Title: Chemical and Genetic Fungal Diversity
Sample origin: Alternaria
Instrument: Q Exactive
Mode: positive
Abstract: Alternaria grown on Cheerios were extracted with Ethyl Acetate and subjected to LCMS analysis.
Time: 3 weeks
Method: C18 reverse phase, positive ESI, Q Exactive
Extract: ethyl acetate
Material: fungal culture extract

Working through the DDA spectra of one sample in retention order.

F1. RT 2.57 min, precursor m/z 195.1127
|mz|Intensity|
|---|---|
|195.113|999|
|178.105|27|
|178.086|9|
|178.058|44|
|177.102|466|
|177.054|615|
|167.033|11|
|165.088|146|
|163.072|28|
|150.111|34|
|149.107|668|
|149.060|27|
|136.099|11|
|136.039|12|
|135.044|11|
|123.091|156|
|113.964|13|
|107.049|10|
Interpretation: Composition C10H15N2O2+; not identified further.
Peak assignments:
- 123.091 C7H11N2+ (loss of C3H4O2)
- 149.060 C9H9O2+ (loss of CH6N2)
- 149.107 C9H13N2+ (loss of CH2O2)
- 177.102 C10H13N2O+ (loss of H2O)
- 195.113 precursor
Possible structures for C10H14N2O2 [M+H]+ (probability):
- 0.11 3-ethyl-4-(1H-imidazol-5-ylmethyl)oxolan-2-one, CCC1C(=O)OCC1Cc1cnc[nH]1
- 0.07 Laccarin, CC(O)=C1C(O)=NC2C1=NCCC2C
- 0.04 3-(4,5,6,7-tetrahydro-1H-benzimidazol-2-yl)propanoic acid, O=C(O)CCc1nc2c([nH]1)CCCC2
- 0.78 not listed

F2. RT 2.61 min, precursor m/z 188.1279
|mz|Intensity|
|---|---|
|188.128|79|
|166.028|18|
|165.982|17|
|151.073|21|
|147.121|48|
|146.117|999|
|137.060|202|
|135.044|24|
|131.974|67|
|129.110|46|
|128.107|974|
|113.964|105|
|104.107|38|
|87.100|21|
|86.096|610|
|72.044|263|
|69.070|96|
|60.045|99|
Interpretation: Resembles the [M+H]+ spectrum of N-(5-acetamidopentyl)acetamide (CC(=O)NCCCCCNC(C)=O, m/z 187.1441); the precursor differs by +O -HN. Ion C9H18NO3+, neutral C9H17NO3. Reads as NH replaced by O (such as amide to acid). The formula is firmer than the structure.
Peak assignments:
- 60.045 C2H6NO+
- 69.070 C5H9+
- 72.044 C3H6NO+
- 86.096 C5H12N+
- 104.107 C5H14NO+ (loss of C4H4O2)
- 128.107 C7H14NO+ (loss of C2H4O2)
- 146.117 C7H16NO2+ (loss of C2H2O)
- 188.128 precursor

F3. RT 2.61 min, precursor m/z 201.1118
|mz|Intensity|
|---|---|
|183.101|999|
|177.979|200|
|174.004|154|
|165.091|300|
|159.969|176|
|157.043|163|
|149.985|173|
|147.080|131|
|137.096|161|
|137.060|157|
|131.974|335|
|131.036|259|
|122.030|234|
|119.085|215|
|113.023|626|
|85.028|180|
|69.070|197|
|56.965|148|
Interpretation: Composition C10H17O4+; not identified further.
Peak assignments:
- 69.070 C5H9+
- 85.028 C4H5O2+
- 113.023 C5H5O3+ (loss of C5H12O)
- 119.085 C9H11+ (loss of CH6O4)
- 137.060 C8H9O2+ (loss of C2H8O2)
- 137.096 C9H13O+ (loss of CH2O2 + H2O)
- 147.080 C10H11O+ (loss of 3 H2O)
- 165.091 C10H13O2+ (loss of 2 H2O)
- 183.101 C10H15O3+ (loss of H2O)

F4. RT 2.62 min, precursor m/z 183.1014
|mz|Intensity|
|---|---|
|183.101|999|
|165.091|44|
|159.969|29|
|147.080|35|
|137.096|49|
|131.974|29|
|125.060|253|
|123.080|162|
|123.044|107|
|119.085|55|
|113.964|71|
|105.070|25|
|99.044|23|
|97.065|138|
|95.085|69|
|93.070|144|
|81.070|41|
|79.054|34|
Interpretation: Composition C10H15O3+; not identified further.
Peak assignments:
- 79.054 C6H7+
- 81.070 C6H9+
- 93.070 C7H9+ (loss of C3H6O3)
- 95.085 C7H11+ (loss of C3H4O3)
- 97.065 C6H9O+ (loss of C4H6O2)
- 99.044 C5H7O2+ (loss of C5H8O)
- 105.070 C8H9+ (loss of C2H6O3)
- 119.085 C9H11+ (loss of CH2O2 + H2O)
- 123.044 C7H7O2+ (loss of C3H8O)
- 123.080 C8H11O+ (loss of C2H4O2)
- 125.060 C7H9O2+ (loss of C3H6O)
- 137.096 C9H13O+ (loss of CH2O2)
- 147.080 C10H11O+ (loss of 2 H2O)
- 165.091 C10H13O2+ (loss of H2O)
- 183.101 precursor

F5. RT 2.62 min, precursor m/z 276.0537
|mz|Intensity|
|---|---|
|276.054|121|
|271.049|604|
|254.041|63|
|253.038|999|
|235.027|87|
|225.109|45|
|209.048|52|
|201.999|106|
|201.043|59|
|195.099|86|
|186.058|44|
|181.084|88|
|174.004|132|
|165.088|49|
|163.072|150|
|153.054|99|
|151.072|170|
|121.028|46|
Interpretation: No annotation.

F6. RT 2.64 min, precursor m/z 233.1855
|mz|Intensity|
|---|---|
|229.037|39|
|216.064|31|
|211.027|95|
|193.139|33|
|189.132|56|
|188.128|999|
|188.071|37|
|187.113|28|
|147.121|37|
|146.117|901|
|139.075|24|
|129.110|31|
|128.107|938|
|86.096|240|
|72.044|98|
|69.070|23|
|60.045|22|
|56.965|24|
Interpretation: Composition C11H25N2O3+; not identified further.
Peak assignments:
- 72.044 C3H6NO+
- 86.096 C5H12N+
- 128.107 C7H14NO+
- 146.117 C7H16NO2+ (loss of C4H9NO)
- 188.128 C9H18NO3+ (loss of C2H7N)
Possible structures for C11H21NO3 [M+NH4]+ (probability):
- 0.18 7-(butanoylamino)heptanoic acid, CCCC(=O)NCCCCCCC(=O)O
- 0.82 not listed

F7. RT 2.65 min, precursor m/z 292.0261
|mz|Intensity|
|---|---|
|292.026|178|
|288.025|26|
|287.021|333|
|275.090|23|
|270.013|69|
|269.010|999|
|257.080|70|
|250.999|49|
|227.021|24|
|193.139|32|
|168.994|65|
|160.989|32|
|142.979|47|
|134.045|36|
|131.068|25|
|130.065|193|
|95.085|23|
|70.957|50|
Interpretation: No confident match or formula.

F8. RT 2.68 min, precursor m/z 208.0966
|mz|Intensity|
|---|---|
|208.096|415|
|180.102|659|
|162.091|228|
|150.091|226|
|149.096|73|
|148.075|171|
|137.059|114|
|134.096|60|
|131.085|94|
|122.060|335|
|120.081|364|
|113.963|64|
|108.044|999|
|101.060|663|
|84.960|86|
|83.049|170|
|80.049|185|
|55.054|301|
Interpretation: Composition C11H14NO3+; not identified further.
Peak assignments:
- 55.054 C4H7+
- 80.049 C5H6N+
- 83.049 C5H7O+
- 101.060 C5H9O2+
- 108.044 C6H6NO+
- 120.081 C8H10N+ (loss of C3H4O3)
- 122.060 C7H8NO+ (loss of C4H6O2)
- 131.085 C10H11+ (loss of CH3NO3)
- 134.096 C9H12N+ (loss of C2H2O3)
- 137.059 C8H9O2+ (loss of C3H5NO)
- 148.075 C9H10NO+ (loss of C2H4O2)
- 149.096 C10H13O+ (loss of CHNO2)
- 150.091 C9H12NO+ (loss of C2H2O2)
- 162.091 C10H12NO+ (loss of CH2O2)
- 180.102 C10H14NO2+ (loss of CO)
- 208.096 precursor

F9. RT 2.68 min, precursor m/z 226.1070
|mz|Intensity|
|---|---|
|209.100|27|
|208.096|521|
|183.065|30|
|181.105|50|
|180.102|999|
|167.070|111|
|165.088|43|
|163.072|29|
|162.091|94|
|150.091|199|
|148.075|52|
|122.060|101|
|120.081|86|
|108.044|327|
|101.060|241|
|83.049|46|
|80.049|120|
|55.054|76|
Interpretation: C11H16NO4+; most likely C11H15NO4 as [M+H]+. No structure assigned.
Peak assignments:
- 55.054 C4H7+
- 80.049 C5H6N+
- 83.049 C5H7O+
- 101.060 C5H9O2+
- 108.044 C6H6NO+
- 120.081 C8H10N+
- 122.060 C7H8NO+
- 148.075 C9H10NO+ (loss of C2H6O3)
- 150.091 C9H12NO+ (loss of C2H4O3)
- 162.091 C10H12NO+ (loss of CH2O2 + H2O)
- 167.070 C9H11O3+ (loss of C2H5NO)
- 180.102 C10H14NO2+ (loss of CH2O2)
- 208.096 C11H14NO3+ (loss of H2O)
Possible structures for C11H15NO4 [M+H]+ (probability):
- 0.11 5-[2-formyl-5-(hydroxymethyl)pyrrol-1-yl]pentanoic acid, O=Cc1ccc(CO)n1CCCCC(=O)O (in silico)
- 0.89 not listed

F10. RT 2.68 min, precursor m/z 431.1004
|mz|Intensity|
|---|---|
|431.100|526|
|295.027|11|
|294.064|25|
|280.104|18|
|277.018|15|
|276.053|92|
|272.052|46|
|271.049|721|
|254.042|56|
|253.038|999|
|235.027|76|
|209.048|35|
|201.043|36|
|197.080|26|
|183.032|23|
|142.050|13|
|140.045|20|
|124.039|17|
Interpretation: No annotation.

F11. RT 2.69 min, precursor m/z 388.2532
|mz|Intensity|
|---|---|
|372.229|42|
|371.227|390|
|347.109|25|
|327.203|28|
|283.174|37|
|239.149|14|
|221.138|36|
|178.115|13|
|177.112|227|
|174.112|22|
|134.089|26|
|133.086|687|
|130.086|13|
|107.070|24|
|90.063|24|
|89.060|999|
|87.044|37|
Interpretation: Octaethylene glycol, OCCOCCOCCOCCOCCOCCOCCOCCO; C16H34O9, [M+NH4]+. No standard was run. Class: Organooxygen compounds.
Peak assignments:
- 89.060 C4H9O2+ (*CCOCCO)
- 133.086 C6H13O3+ (*CCOCCOCCO)
- 177.112 C8H17O4+ (*CCOCCOCCOCCO)
- 371.227 C16H35O9+ (loss of NH3)
Possible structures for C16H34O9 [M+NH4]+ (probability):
- 0.91 Octaethylene glycol, OCCOCCOCCOCCOCCOCCOCCOCCO
- 0.09 not listed

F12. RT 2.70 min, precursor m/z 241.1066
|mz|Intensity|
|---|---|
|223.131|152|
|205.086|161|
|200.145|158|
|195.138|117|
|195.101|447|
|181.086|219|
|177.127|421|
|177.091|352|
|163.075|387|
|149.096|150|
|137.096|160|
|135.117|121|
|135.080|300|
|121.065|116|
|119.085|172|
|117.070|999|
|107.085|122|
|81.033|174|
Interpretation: C12H17O5+; most likely C12H16O5 as [M+H]+. No structure assigned.
Peak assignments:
- 81.033 C5H5O+
- 107.085 C8H11+
- 117.070 C9H9+
- 119.085 C9H11+
- 121.065 C8H9O+
- 135.080 C9H11O+
- 135.117 C10H15+
- 137.096 C9H13O+
- 149.096 C10H13O+ (loss of C2H4O4)
- 163.075 C10H11O2+ (loss of C2H6O3)
- 177.091 C11H13O2+ (loss of CH2O2 + H2O)
- 181.086 C10H13O3+ (loss of C2H4O2)
- 195.101 C11H15O3+ (loss of CH2O2)
- 205.086 C12H13O3+ (loss of 2 H2O)
Possible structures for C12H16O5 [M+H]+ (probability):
- 0.18 2-carboxyethyl-5-furanpentanoic acid, O=C(O)CCCCc1ccc(CCC(=O)O)o1
- 0.04 3-methyl-5-carboxypropyl-2-furanpropanoic acid, Cc1cc(CCCC(=O)O)oc1CCC(=O)O
- 0.78 not listed

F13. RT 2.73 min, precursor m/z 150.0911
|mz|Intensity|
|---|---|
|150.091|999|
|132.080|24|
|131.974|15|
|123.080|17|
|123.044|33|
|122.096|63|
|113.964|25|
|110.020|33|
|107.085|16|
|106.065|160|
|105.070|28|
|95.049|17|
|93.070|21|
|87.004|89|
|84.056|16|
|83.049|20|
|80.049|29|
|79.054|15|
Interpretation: Composition C9H12NO+; not identified further.
Peak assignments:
- 79.054 C6H7+ (loss of C3H5NO)
- 80.049 C5H6N+ (loss of C4H6O)
- 83.049 C5H7O+ (loss of C4H5N)
- 93.070 C7H9+ (loss of C2H3NO)
- 95.049 C6H7O+ (loss of C3H5N)
- 105.070 C8H9+ (loss of CH3NO)
- 106.065 C7H8N+ (loss of C2H4O)
- 107.085 C8H11+ (loss of HNCO)
- 122.096 C8H12N+ (loss of CO)
- 123.080 C8H11O+ (loss of HCN)
- 132.080 C9H10N+ (loss of H2O)
- 150.091 precursor

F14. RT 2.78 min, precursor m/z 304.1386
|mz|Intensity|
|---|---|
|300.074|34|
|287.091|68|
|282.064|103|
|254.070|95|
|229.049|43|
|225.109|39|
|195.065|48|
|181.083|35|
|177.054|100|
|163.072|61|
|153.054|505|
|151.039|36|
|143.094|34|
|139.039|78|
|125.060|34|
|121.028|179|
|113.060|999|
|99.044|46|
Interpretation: C13H22NO7+; most likely C13H18O7 as [M+NH4]+. No structure assigned.
Peak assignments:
- 99.044 C5H7O2+
- 113.060 C6H9O2+
- 121.028 C7H5O2+
- 139.039 C7H7O3+
- 153.054 C8H9O3+
- 177.054 C10H9O3+
- 195.065 C10H11O4+

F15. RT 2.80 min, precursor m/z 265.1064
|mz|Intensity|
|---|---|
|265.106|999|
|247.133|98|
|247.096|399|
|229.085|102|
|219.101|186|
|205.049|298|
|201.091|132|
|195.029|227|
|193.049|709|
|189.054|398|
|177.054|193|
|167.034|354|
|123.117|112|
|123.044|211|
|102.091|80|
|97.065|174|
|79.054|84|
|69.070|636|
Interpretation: Composition C14H17O5+; not identified further.
Peak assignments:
- 69.070 C5H9+
- 79.054 C6H7+
- 97.065 C6H9O+
- 123.044 C7H7O2+
- 167.034 C8H7O4+ (loss of C6H10O)
- 177.054 C10H9O3+ (loss of C4H8O2)
- 189.054 C11H9O3+ (loss of C3H8O2)
- 193.049 C10H9O4+ (loss of C4H8O)
- 195.029 C9H7O5+ (loss of C5H10)
- 201.091 C13H13O2+ (loss of CH2O2 + H2O)
- 205.049 C11H9O4+ (loss of C3H8O)
- 219.101 C13H15O3+ (loss of CH2O2)
- 229.085 C14H13O3+ (loss of 2 H2O)
- 247.096 C14H15O4+ (loss of H2O)
- 265.106 precursor

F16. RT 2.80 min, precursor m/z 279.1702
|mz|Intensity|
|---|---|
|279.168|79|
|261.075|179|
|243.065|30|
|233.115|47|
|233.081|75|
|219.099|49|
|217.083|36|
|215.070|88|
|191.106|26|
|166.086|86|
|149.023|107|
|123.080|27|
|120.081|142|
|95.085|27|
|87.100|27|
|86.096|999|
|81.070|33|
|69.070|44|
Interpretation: C15H23N2O3+; most likely C15H22N2O3 as [M+H]+. No structure assigned. Class: Carboxylic acids and derivatives.
Peak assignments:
- 69.070 C5H9+
- 86.096 C5H12N+
- 120.081 C8H10N+
- 149.023 C8H5O3+
- 166.086 C9H12NO2+
- 279.168 precursor

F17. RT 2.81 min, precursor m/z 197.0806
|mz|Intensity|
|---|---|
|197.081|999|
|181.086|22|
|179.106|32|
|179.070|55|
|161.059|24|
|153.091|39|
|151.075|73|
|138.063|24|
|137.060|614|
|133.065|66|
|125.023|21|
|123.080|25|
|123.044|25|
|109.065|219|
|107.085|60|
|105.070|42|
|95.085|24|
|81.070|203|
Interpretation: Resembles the [M+H]+ spectrum of Terrein (CCCC1CC(=O)C(=O)C1=O, m/z 155.0703); the precursor differs by +C2H2O. Likely C10H12O4, observed as [M+H]+. The link is tentative.
Peak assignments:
- 81.070 C6H9+
- 109.065 C7H9O+ (loss of C3H4O3)
- 123.080 C8H11O+ (loss of C2H2O3)
- 133.065 C9H9O+ (loss of CH2O2 + H2O)
- 137.060 C8H9O2+ (loss of C2H4O2)
- 151.075 C9H11O2+ (loss of CH2O2)
- 161.059 C10H9O2+ (loss of 2 H2O)
- 179.070 C10H11O3+ (loss of H2O)
- 197.081 precursor

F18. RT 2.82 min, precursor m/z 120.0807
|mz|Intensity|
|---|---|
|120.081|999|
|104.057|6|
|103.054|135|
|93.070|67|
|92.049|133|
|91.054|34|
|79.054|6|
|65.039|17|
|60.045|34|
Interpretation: Composition C8H10N+; not identified further. Possibly formed in the source.
Peak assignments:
- 65.039 C5H5+ (loss of C3H5N)
- 79.054 C6H7+ (loss of C2H3N)
- 91.054 C7H7+ (loss of CH3N)
- 92.049 C6H6N+ (loss of C2H4)
- 93.070 C7H9+ (loss of HCN)
- 103.054 C8H7+ (loss of NH3)
- 120.081 precursor

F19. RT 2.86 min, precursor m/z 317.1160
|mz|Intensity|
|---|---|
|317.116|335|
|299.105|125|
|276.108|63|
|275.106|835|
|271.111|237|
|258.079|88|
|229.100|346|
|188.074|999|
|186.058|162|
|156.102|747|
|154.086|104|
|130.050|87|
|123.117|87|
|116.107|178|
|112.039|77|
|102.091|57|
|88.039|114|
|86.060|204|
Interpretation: C13H21N2O5S+; most likely C13H20N2O5S as [M+H]+. No structure assigned. Class: Carboxylic acids and derivatives.
Peak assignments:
- 86.060 C4H8NO+
- 88.039 C3H6NO2+
- 102.091 C5H12NO+
- 112.039 C5H6NO2+
- 116.107 C6H14NO+
- 123.117 C9H15+
- 130.050 C5H8NO3+
- 154.086 C8H12NO2+
- 156.102 C8H14NO2+
- 186.058 C8H12NO2S+
- 188.074 C8H14NO2S+
- 229.100 C10H17N2O2S+ (loss of C3H4O3)
- 258.079 C11H16NO4S+ (loss of C2H5NO)
- 271.111 C12H19N2O3S+ (loss of CH2O2)
- 275.106 C11H19N2O4S+ (loss of C2H2O)
- 299.105 C13H19N2O4S+ (loss of H2O)
- 317.116 precursor

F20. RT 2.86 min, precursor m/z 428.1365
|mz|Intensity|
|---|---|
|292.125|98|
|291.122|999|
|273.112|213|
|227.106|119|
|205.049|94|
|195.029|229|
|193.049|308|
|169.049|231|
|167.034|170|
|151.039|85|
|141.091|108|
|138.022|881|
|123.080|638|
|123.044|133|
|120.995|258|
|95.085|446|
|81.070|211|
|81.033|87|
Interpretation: C19H26NO8S+; most likely C19H25NO8S as [M+H]+. No structure assigned. Class: Macrolides and analogues.
Peak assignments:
- 81.033 C5H5O+
- 81.070 C6H9+
- 95.085 C7H11+
- 120.995 C3H5O3S+
- 123.044 C7H7O2+
- 123.080 C8H11O+
- 138.022 C3H8NO3S+
- 141.091 C8H13O2+
- 151.039 C8H7O3+
- 167.034 C8H7O4+
- 169.049 C8H9O4+
- 193.049 C10H9O4+
- 195.029 C9H7O5+
- 205.049 C11H9O4+
- 227.106 C15H15O2+
- 273.112 C16H17O4+
- 291.122 C16H19O5+

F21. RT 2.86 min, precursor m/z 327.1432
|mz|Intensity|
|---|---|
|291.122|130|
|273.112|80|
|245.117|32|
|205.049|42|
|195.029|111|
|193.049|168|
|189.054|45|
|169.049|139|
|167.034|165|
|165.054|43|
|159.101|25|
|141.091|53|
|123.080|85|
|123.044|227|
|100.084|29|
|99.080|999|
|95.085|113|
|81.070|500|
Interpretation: C16H23O7+; most likely C16H22O7 as [M+H]+. No structure assigned.
Peak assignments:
- 81.070 C6H9+
- 95.085 C7H11+
- 99.080 C6H11O+
- 123.044 C7H7O2+
- 123.080 C8H11O+
- 141.091 C8H13O2+
- 165.054 C9H9O3+
- 167.034 C8H7O4+
- 169.049 C8H9O4+
- 193.049 C10H9O4+
- 195.029 C9H7O5+
- 273.112 C16H17O4+ (loss of 3 H2O)
- 291.122 C16H19O5+ (loss of 2 H2O)
Possible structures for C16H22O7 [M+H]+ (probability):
- 0.11 CC(O)CCCC(O)CC(=O)c1c(O)cc(O)cc1CC(=O)O (in silico)
- 0.89 not listed

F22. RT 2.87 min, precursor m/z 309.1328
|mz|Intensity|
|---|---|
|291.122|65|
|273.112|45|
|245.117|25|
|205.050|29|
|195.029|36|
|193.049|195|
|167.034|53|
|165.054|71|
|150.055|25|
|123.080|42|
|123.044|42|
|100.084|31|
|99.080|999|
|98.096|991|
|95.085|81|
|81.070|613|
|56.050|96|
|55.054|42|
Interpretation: C16H21O6+; most likely C16H20O6 as [M+H]+. No structure assigned.
Peak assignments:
- 55.054 C4H7+
- 81.070 C6H9+
- 95.085 C7H11+
- 99.080 C6H11O+
- 123.044 C7H7O2+
- 123.080 C8H11O+
- 165.054 C9H9O3+
- 167.034 C8H7O4+
- 193.049 C10H9O4+
- 273.112 C16H17O4+ (loss of 2 H2O)
- 291.122 C16H19O5+ (loss of H2O)

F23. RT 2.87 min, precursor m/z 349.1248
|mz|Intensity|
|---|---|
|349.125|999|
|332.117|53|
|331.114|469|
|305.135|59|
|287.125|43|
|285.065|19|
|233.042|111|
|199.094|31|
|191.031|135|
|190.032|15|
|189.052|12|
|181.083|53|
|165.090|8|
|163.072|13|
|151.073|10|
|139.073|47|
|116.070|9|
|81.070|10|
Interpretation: C16H22NaO7+; most likely C16H22O7 as [M+Na]+. No structure assigned.
Peak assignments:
- 139.073 C6H12NaO2+
- 181.083 C8H14NaO3+
- 191.031 C8H8NaO4+
- 199.094 C8H16NaO4+
- 233.042 C10H10NaO5+
- 287.125 C15H20NaO4+ (loss of CH2O3)
- 305.135 C15H22NaO5+ (loss of CO2)
- 331.114 C16H20NaO6+ (loss of H2O)
- 349.125 precursor

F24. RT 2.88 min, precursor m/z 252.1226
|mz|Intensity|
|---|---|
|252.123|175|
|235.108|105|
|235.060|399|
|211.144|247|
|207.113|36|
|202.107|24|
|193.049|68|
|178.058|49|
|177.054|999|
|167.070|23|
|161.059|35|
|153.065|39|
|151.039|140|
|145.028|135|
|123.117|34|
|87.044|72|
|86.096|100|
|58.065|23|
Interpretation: Composition C13H18NO4+; not identified further. Class: Cinnamic acids and derivatives.
Peak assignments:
- 86.096 C5H12N+
- 87.044 C4H7O2+
- 151.039 C8H7O3+
- 177.054 C10H9O3+ (loss of C3H9NO)
- 193.049 C10H9O4+ (loss of C3H9N)
- 252.123 precursor

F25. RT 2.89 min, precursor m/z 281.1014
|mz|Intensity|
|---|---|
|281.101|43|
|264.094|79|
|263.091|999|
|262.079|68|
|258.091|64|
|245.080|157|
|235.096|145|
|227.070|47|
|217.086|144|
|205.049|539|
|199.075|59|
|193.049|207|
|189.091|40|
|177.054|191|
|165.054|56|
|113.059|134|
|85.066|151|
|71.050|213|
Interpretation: C14H17O6+; most likely C14H16O6 as [M+H]+. No structure assigned.
Peak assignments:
- 113.059 C6H9O2+
- 165.054 C9H9O3+
- 177.054 C10H9O3+
- 189.091 C12H13O2+ (loss of C2H4O4)
- 193.049 C10H9O4+ (loss of C4H8O2)
- 199.075 C13H11O2+ (loss of CH6O4)
- 205.049 C11H9O4+ (loss of C3H8O2)
- 217.086 C13H13O3+ (loss of CH2O2 + H2O)
- 227.070 C14H11O3+ (loss of 3 H2O)
- 235.096 C13H15O4+ (loss of CH2O2)
- 245.080 C14H13O4+ (loss of 2 H2O)
- 263.091 C14H15O5+ (loss of H2O)
- 281.101 precursor

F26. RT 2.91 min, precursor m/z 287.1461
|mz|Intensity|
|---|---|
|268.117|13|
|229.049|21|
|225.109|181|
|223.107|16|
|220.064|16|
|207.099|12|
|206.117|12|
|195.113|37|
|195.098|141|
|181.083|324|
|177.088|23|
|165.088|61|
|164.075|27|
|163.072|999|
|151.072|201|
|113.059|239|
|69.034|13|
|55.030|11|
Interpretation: Unknown.

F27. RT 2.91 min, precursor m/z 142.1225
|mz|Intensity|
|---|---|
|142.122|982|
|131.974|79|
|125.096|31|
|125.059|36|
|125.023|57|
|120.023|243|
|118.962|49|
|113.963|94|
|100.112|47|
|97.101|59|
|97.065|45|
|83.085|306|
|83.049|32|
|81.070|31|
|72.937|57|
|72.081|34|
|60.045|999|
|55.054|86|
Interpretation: C8H16NO+; most likely C8H15NO as [M+H]+. No structure assigned.
Peak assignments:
- 55.054 C4H7+ (loss of C4H9NO)
- 60.045 C2H6NO+ (loss of C6H10)
- 83.085 C6H11+ (loss of C2H5NO)
- 97.065 C6H9O+ (loss of C2H7N)
- 97.101 C7H13+ (loss of CH3NO)
- 100.112 C6H14N+ (loss of C2H2O)
- 142.122 precursor
Possible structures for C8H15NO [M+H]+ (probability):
- 0.47 N-Cyclohexylacetamide, CC(=O)NC1CCCCC1
- 0.53 not listed

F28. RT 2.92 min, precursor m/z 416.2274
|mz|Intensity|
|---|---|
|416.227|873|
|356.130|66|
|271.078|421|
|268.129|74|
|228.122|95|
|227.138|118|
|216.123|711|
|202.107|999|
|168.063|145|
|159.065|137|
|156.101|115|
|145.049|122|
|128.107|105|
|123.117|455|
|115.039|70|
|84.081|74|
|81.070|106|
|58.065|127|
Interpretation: C20H34NO8+; most likely C20H33NO8 as [M+H]+. No structure assigned.
Peak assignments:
- 58.065 C3H8N+
- 81.070 C6H9+
- 84.081 C5H10N+
- 115.039 C5H7O3+
- 123.117 C9H15+
- 128.107 C7H14NO+
- 145.049 C6H9O4+
- 156.101 C8H14NO2+
- 159.065 C7H11O4+
- 202.107 C9H16NO4+
- 216.123 C10H18NO4+
- 228.122 C11H18NO4+
- 416.227 precursor

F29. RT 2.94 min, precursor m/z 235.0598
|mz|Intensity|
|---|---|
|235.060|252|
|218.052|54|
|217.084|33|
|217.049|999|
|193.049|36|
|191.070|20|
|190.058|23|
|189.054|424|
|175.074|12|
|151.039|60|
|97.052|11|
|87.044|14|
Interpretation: C12H11O5+; most likely C12H10O5 as [M+H]+. No structure assigned.
Peak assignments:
- 151.039 C8H7O3+ (loss of C4H4O2)
- 189.054 C11H9O3+ (loss of CH2O2)
- 217.049 C12H9O4+ (loss of H2O)
- 235.060 precursor
Possible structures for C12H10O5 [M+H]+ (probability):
- 0.12 Cc1cc(=O)c2c(CC(=O)O)cc(O)cc2o1
- 0.08 Anhydrobrazilic Acid, COc1ccc2c(=O)c(CC(=O)O)coc2c1
- 0.04 6-acetyl-5,7-dihydroxy-2-methylchromen-4-one, CC(=O)c1c(O)cc2oc(C)cc(=O)c2c1O
- 0.76 not listed
